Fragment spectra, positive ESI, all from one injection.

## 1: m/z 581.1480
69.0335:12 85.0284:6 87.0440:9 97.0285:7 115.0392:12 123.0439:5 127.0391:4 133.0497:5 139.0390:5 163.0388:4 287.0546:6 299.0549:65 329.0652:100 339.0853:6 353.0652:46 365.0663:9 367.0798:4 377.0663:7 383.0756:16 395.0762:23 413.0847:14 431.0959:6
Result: Ion formula C26H29O15+; adduct and structure open. Observed at 190 s.
Peak formulas, by exact mass: 431.0959 C21H19O10+; 383.0756 C20H15O8+; 353.0652 C19H13O7+; 339.0853 C19H15O6+; 329.0652 C17H13O7+; 299.0549 C16H11O6+; 287.0546 C15H11O6+; 163.0388 C9H7O3+; 139.0390 C7H7O3+; 133.0497 C5H9O4+; 127.0391 C6H7O3+; 123.0439 C7H7O2+; 115.0392 C5H7O3+; 97.0285 C5H5O2+; 87.0440 C4H7O2+; 85.0284 C4H5O2+; 69.0335 C4H5O+

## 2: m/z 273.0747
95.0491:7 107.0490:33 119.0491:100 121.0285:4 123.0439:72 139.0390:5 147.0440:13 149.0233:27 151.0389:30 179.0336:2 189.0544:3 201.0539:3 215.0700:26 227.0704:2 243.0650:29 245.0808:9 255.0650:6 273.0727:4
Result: Ion C15H13O5+, likely [M+H]+ of C15H12O5; structure open. Observed at 193 s.
Peak formulas, by exact mass: 273.0727 C15H13O5+ (precursor); 255.0650 C15H11O4+ (loss of H2O); 245.0808 C14H13O4+ (loss of CO); 243.0650 C14H11O4+ (loss of CH2O); 215.0700 C13H11O3+ (loss of C2H2O2); 151.0389 C8H7O3+; 149.0233 C8H5O3+; 147.0440 C9H7O2+; 139.0390 C7H7O3+; 123.0439 C7H7O2+; 121.0285 C7H5O2+; 119.0491 C8H7O+; 107.0490 C7H7O+; 95.0491 C6H7O+
Chance of each structure for C15H12O5 [M+H]+: BIDD:ER0071, O=C1c2c(O)cc(O)cc2OCC1c1ccc(O)cc1 (33%); something else (67%)

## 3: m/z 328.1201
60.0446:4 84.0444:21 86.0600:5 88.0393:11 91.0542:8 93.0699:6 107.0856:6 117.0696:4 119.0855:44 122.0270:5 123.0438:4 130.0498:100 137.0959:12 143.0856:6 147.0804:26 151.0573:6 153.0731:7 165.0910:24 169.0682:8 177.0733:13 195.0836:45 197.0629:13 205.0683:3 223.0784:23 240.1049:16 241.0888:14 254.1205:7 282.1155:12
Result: Ion C15H22NO5S+, likely [M+H]+ of C15H21NO5S; structure open. Class: Carboxylic acids and derivatives. Observed at 189 s.
Peak formulas, by exact mass: 282.1155 C14H20NO3S+ (loss of CH2O2); 254.1205 C13H20NO2S+ (loss of C2H2O3); 241.0888 C12H17O3S+ (loss of C3H5NO2); 240.1049 C12H18NO2S+ (loss of C3H4O3); 223.0784 C12H15O2S+; 197.0629 C10H13O2S+; 195.0836 C11H15OS+; 177.0733 C11H13S+; 169.0682 C9H13OS+; 165.0910 C10H13O2+; 153.0731 C9H13S+; 151.0573 C9H11S+; 147.0804 C10H11O+; 143.0856 C11H11+; 137.0959 C9H13O+; 130.0498 C5H8NO3+; 123.0438 C7H7O2+; 122.0270 C3H8NO2S+; 119.0855 C9H11+; 107.0856 C8H11+; 93.0699 C7H9+; 91.0542 C7H7+; 88.0393 C3H6NO2+; 86.0600 C4H8NO+; 84.0444 C4H6NO+

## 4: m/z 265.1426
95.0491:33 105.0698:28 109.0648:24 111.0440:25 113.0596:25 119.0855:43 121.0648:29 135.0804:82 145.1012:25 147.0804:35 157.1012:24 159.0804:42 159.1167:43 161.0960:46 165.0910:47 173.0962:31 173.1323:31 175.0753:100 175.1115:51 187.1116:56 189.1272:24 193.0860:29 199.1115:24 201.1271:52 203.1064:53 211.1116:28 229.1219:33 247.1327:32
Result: Ion formula C15H21O4+; adduct and structure open. Observed at 191 s.
Peak formulas, by exact mass: 247.1327 C15H19O3+ (loss of H2O); 229.1219 C15H17O2+ (loss of 2 H2O); 211.1116 C15H15O+ (loss of 3 H2O); 203.1064 C13H15O2+ (loss of C2H6O2); 201.1271 C14H17O+ (loss of CH2O2 + H2O); 199.1115 C14H15O+ (loss of CH6O3); 193.0860 C11H13O3+ (loss of C4H8O); 189.1272 C13H17O+ (loss of C2H4O3); 187.1116 C13H15O+ (loss of C2H6O3); 175.1115 C12H15O+ (loss of C3H6O3); 175.0753 C11H11O2+ (loss of C4H10O2); 173.1323 C13H17+ (loss of C2H4O4); 173.0962 C12H13O+ (loss of C3H8O3); 165.0910 C10H13O2+; 161.0960 C11H13O+; 159.1167 C12H15+; 159.0804 C11H11O+; 157.1012 C12H13+; 147.0804 C10H11O+; 145.1012 C11H13+; 135.0804 C9H11O+; 121.0648 C8H9O+; 119.0855 C9H11+; 113.0596 C6H9O2+; 111.0440 C6H7O2+; 109.0648 C7H9O+; 105.0698 C8H9+; 95.0491 C6H7O+

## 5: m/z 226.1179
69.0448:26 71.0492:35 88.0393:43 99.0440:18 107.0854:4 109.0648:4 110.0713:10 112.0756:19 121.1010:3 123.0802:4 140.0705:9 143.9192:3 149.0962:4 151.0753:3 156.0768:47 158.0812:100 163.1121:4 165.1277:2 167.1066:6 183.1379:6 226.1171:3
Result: Ion C10H16N3O3+, likely [M+H]+ of C10H15N3O3; structure open. Class: Carboxylic acids and derivatives. Observed at 191 s.
Peak formulas, by exact mass: 226.1171 C10H16N3O3+ (precursor); 158.0812 C7H12NO3+ (loss of C3H4N2); 156.0768 C6H10N3O2+ (loss of C4H6O); 140.0705 C7H10NO2+ (loss of C3H6N2O); 112.0756 C6H10NO+; 110.0713 C5H8N3+; 109.0648 C7H9O+; 107.0854 C8H11+; 99.0440 C5H7O2+; 88.0393 C3H6NO2+; 71.0492 C4H7O+; 69.0448 C3H5N2+

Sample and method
Species: Ursus arctos
Instrument: Q Exactive
Material: feces
Extract: 50% methanol
Method: LC-MS/MS, Q Exactive, DDA
Dataset: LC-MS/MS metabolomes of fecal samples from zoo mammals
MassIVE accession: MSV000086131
